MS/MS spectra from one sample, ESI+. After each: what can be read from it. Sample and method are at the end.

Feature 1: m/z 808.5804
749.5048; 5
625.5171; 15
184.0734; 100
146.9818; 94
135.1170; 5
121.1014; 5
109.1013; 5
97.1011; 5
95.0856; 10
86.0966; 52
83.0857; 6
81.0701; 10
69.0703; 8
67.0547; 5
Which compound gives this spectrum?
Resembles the [M+Na]+ spectrum of PC 34:1 (m/z 782.5670); the precursor differs by +C2H2. (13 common, 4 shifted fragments) So [M+Na]+ of C44H84NO8P. The scaffold is a hypothesis. Elutes at 459 s.
Peaks: 81.0701: C6H9+; 83.0857: C6H11+; 86.0966: C5H12N+; 95.0856: C7H11+; 97.1011: C7H13+; 109.1013: C8H13+; 146.9818: C2H5NaO4P+

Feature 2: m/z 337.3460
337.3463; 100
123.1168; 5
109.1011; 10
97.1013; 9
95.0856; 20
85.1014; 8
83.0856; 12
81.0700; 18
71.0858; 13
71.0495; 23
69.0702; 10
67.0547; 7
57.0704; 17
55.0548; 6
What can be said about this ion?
Composition C23H45O+; not identified further. Elutes at 384 s.
Peaks: 55.0548: C4H7+; 57.0704: C4H9+; 67.0547: C5H7+; 69.0702: C5H9+; 71.0495: C4H7O+; 71.0858: C5H11+; 81.0700: C6H9+; 83.0856: C6H11+; 85.1014: C6H13+; 95.0856: C7H11+; 97.1013: C7H13+; 109.1011: C8H13+; 123.1168: C9H15+; 337.3463: C23H45O+ (precursor)
Possible structures for C23H46O2 [M+H-H2O]+ (probability): 6-Hydroxy-4-tricosanone, CCCCCCCCCCCCCCCCCC(O)CC(=O)CCC, p=11%; CCCCCCCCCCCCCCCCCCCC(=O)CCCO (in silico), p=4%; none of these, p=85%

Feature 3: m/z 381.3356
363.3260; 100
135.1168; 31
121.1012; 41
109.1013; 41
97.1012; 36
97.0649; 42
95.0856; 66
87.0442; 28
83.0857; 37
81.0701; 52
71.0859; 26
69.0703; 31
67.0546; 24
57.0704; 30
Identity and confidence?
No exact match. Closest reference: FA 18:2;O ([M+H]+ 297.2424), shifted by +84.0939 (+C6H12). (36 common, 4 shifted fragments) Ion C24H45O3+, neutral C24H44O3. Suggests C6H12 more (longer chain). The formula is firmer than the structure. Elutes at 350 s.
Peaks: 57.0704: C4H9+; 67.0546: C5H7+; 69.0703: C5H9+; 71.0859: C5H11+; 81.0701: C6H9+; 83.0857: C6H11+; 95.0856: C7H11+; 97.0649: C6H9O+; 97.1012: C7H13+; 109.1013: C8H13+; 363.3260: C24H43O2+ loss of H2O

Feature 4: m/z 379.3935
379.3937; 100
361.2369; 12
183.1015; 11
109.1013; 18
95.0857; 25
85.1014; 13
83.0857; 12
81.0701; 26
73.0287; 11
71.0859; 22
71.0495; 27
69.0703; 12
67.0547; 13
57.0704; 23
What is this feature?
Composition C26H51O+; not identified further. Elutes at 432 s.
Peaks: 57.0704: C4H9+; 67.0547: C5H7+; 69.0703: C5H9+; 71.0495: C4H7O+; 71.0859: C5H11+; 81.0701: C6H9+; 83.0857: C6H11+; 85.1014: C6H13+; 95.0857: C7H11+; 109.1013: C8H13+; 379.3937: C26H51O+ (precursor)
Possible structures for C26H50O [M+H]+ (probability): hexacos-3-en-2-one, CCCCCCCCCCCCCCCCCCCCCCC=CC(C)=O, p=42%; none of these, p=58%

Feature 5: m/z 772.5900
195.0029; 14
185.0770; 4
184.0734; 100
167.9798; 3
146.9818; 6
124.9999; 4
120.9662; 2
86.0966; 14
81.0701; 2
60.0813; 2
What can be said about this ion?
Ion C43H83NO8P+, likely [M+H]+ of C43H82NO8P; structure open. Elutes at 462 s.
Peaks: 86.0966: C5H12N+; 124.9999: C2H6O4P+; 184.0734: C5H15NO4P+

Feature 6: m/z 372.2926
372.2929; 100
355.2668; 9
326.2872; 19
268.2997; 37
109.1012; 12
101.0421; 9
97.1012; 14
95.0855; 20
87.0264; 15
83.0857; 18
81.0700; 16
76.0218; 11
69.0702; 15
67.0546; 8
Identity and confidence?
Ion C21H42NO2S+, likely [M+H]+ of C21H41NO2S; structure open. Class: Carboxylic acids and derivatives. Elutes at 365 s.
Peaks: 67.0546: C5H7+; 69.0702: C5H9+; 76.0218: C2H6NS+; 81.0700: C6H9+; 83.0857: C6H11+; 87.0264: C4H7S+; 95.0855: C7H11+; 97.1012: C7H13+; 101.0421: C5H9S+; 109.1012: C8H13+; 268.2997: C18H38N+ loss of C3H4O2S; 326.2872: C20H40NS+ loss of CH2O2; 355.2668: C21H39O2S+ loss of NH3; 372.2929: C21H42NO2S+ (precursor)
Possible structures for C21H41NO2S [M+H]+ (probability): CCCCCCCCCCCCCCCCCC1NC(C(=O)O)CS1 (in silico), p=20%; none of these, p=80%

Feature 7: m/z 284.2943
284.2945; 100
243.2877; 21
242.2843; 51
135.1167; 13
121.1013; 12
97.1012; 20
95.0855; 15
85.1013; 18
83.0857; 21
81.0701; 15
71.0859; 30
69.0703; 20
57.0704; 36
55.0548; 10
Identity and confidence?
Ion C18H38NO+, likely [M+H]+ of C18H37NO; structure open. Elutes at 348 s.
Peaks: 55.0548: C4H7+; 57.0704: C4H9+; 69.0703: C5H9+; 71.0859: C5H11+; 81.0701: C6H9+; 83.0857: C6H11+; 85.1013: C6H13+ loss of C12H25NO; 95.0855: C7H11+ loss of C11H27NO; 97.1012: C7H13+ loss of C11H25NO; 242.2843: C16H36N+ loss of C2H2O; 284.2945: C18H38NO+ (precursor)

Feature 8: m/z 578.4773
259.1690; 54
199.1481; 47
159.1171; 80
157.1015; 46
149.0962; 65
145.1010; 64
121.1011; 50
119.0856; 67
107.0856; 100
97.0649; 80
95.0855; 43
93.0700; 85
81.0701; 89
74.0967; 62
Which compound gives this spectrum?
Composition C35H64NO5+; not identified further. This ion alone may not settle the call. Elutes at 393 s.
Peaks: 74.0967: C4H12N+; 81.0701: C6H9+; 93.0700: C7H9+; 95.0855: C7H11+; 97.0649: C6H9O+; 107.0856: C8H11+; 119.0856: C9H11+; 145.1010: C11H13+; 157.1015: C12H13+; 159.1171: C12H15+; 199.1481: C15H19+; 259.1690: C17H23O2+

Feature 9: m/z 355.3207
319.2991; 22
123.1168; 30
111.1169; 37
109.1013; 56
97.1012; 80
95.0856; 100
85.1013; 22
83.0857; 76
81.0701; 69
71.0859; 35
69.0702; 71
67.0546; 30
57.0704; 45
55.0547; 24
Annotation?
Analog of FA 22:1; mass difference +15.9949, +O. 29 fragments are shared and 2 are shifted. That gives C22H42O3 ([M+H]+). Probably an extra oxygen (hydroxylated or oxidized form); the site is not known. Treat the relationship as a lead only. Elutes at 347 s.
Peaks: 55.0547: C4H7+; 57.0704: C4H9+; 67.0546: C5H7+; 69.0702: C5H9+; 71.0859: C5H11+; 81.0701: C6H9+; 83.0857: C6H11+; 85.1013: C6H13+; 95.0856: C7H11+; 97.1012: C7H13+; 109.1013: C8H13+; 111.1169: C8H15+; 123.1168: C9H15+; 319.2991: C22H39O+ loss of 2 H2O

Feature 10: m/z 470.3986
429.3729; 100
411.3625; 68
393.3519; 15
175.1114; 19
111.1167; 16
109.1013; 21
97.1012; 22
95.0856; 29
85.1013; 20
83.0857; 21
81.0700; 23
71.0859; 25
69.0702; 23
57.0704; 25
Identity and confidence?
Composition C31H52NO2+; not identified further. This ion alone may not settle the call. Elutes at 392 s.
Peaks: 57.0704: C4H9+; 69.0702: C5H9+; 71.0859: C5H11+; 81.0700: C6H9+; 83.0857: C6H11+; 85.1013: C6H13+; 95.0856: C7H11+; 97.1012: C7H13+; 109.1013: C8H13+; 111.1167: C8H15+; 175.1114: C12H15O+; 393.3519: C29H45+ loss of C2H7NO2; 411.3625: C29H47O+ loss of C2H5NO; 429.3729: C29H49O2+ loss of C2H3N

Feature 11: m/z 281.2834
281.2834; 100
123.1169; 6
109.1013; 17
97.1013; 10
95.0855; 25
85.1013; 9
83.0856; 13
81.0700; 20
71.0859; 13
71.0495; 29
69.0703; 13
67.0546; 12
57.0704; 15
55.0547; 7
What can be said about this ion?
Composition C19H37O+; not identified further. Elutes at 350 s.
Peaks: 55.0547: C4H7+; 57.0704: C4H9+; 67.0546: C5H7+; 69.0703: C5H9+; 71.0495: C4H7O+; 71.0859: C5H11+; 81.0700: C6H9+; 83.0856: C6H11+ loss of C13H26O; 85.1013: C6H13+ loss of C13H24O; 95.0855: C7H11+ loss of C12H26O; 97.1013: C7H13+ loss of C12H24O; 109.1013: C8H13+ loss of C11H24O; 123.1169: C9H15+ loss of C10H22O; 281.2834: C19H37O+ (precursor)

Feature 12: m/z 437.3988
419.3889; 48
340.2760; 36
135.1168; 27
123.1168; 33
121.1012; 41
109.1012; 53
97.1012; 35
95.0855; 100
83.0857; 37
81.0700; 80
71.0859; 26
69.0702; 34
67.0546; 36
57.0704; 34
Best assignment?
Composition C28H53O3+; not identified further. Elutes at 352 s.
Peaks: 57.0704: C4H9+; 67.0546: C5H7+; 69.0702: C5H9+; 71.0859: C5H11+; 81.0700: C6H9+; 83.0857: C6H11+; 95.0855: C7H11+; 97.1012: C7H13+; 109.1012: C8H13+; 123.1168: C9H15+; 419.3889: C28H51O2+ loss of H2O

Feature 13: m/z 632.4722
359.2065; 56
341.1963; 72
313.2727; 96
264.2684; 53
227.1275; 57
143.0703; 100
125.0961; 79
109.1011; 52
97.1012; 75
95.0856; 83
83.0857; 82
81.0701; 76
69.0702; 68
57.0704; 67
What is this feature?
Composition C34H66NO9+; not identified further. Elutes at 352 s.
Peaks: 57.0704: C4H9+; 69.0702: C5H9+; 81.0701: C6H9+; 83.0857: C6H11+; 95.0856: C7H11+; 97.1012: C7H13+; 109.1011: C8H13+; 143.0703: C7H11O3+; 227.1275: C12H19O4+; 264.2684: C18H34N+; 313.2727: C19H37O3+; 341.1963: C18H29O6+; 359.2065: C18H31O7+

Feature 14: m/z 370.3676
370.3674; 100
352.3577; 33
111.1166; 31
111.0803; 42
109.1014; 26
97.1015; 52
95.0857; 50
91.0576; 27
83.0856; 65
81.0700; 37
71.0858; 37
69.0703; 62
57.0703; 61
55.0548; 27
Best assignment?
Composition C23H48NO2+; not identified further. Elutes at 387 s.
Peaks: 55.0548: C4H7+; 57.0703: C4H9+; 69.0703: C5H9+; 71.0858: C5H11+; 81.0700: C6H9+; 83.0856: C6H11+; 95.0857: C7H11+; 97.1015: C7H13+; 109.1014: C8H13+; 111.0803: C7H11O+; 111.1166: C8H15+; 352.3577: C23H46NO+ loss of H2O; 370.3674: C23H48NO2+ (precursor)

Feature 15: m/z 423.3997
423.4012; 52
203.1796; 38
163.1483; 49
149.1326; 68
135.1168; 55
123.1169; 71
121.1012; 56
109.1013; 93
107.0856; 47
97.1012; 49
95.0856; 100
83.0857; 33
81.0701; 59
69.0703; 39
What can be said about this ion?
Composition C31H51+; not identified further. Elutes at 445 s.
Peaks: 69.0703: C5H9+; 81.0701: C6H9+; 83.0857: C6H11+; 95.0856: C7H11+; 97.1012: C7H13+; 107.0856: C8H11+; 109.1013: C8H13+; 123.1169: C9H15+; 149.1326: C11H17+; 163.1483: C12H19+; 203.1796: C15H23+; 423.4012: C31H51+ (precursor)

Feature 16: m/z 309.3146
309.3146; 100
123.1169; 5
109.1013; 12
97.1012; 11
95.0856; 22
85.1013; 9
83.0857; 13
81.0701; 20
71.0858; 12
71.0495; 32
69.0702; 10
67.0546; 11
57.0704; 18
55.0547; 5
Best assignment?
Composition C21H41O+; not identified further. Elutes at 364 s.
Peaks: 55.0547: C4H7+; 57.0704: C4H9+; 67.0546: C5H7+; 69.0702: C5H9+; 71.0495: C4H7O+; 71.0858: C5H11+; 81.0701: C6H9+; 83.0857: C6H11+; 85.1013: C6H13+; 95.0856: C7H11+; 97.1012: C7H13+; 109.1013: C8H13+; 123.1169: C9H15+ loss of C12H26O; 309.3146: C21H41O+ (precursor)

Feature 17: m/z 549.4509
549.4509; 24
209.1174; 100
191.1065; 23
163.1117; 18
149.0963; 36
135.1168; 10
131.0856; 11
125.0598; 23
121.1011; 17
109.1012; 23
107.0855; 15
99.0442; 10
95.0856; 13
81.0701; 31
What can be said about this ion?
Level 4: C34H61O5+. Elutes at 413 s.
Peaks: 81.0701: C6H9+; 95.0856: C7H11+; 99.0442: C5H7O2+; 107.0855: C8H11+; 109.1012: C8H13+; 125.0598: C7H9O2+; 131.0856: C10H11+; 163.1117: C11H15O+; 191.1065: C12H15O2+; 209.1174: C12H17O3+; 549.4509: C34H61O5+ (precursor)

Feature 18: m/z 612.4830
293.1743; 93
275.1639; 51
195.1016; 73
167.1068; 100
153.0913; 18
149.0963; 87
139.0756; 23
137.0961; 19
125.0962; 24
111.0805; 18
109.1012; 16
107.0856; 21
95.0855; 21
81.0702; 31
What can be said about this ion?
Formula C35H62O7 ([M+NH4]+), rings plus double bonds: 5. No structure assigned. Elutes at 397 s.
Peaks: 81.0702: C6H9+; 95.0855: C7H11+; 107.0856: C8H11+; 109.1012: C8H13+; 111.0805: C7H11O+; 137.0961: C9H13O+; 139.0756: C8H11O2+; 153.0913: C9H13O2+; 167.1068: C10H15O2+; 195.1016: C11H15O3+; 275.1639: C17H23O3+; 293.1743: C17H25O4+

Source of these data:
Sample origin: Homo sapiens
MS platform: Q Exactive
Study design: Metabolomics of human urine, feces and swabs of skin, oral, nasal, anal and vaginal sites from women living along an urbanization gradient, from jungle villages to the city. The design compares rural and urban living within each body site.
Extract: ethanol-water (9:1)
Clinical group: healthy
Material: vagina
Method: C18 positive ESI, Q Exactive
Project: Amerindians UrbanizationGradient
Accession: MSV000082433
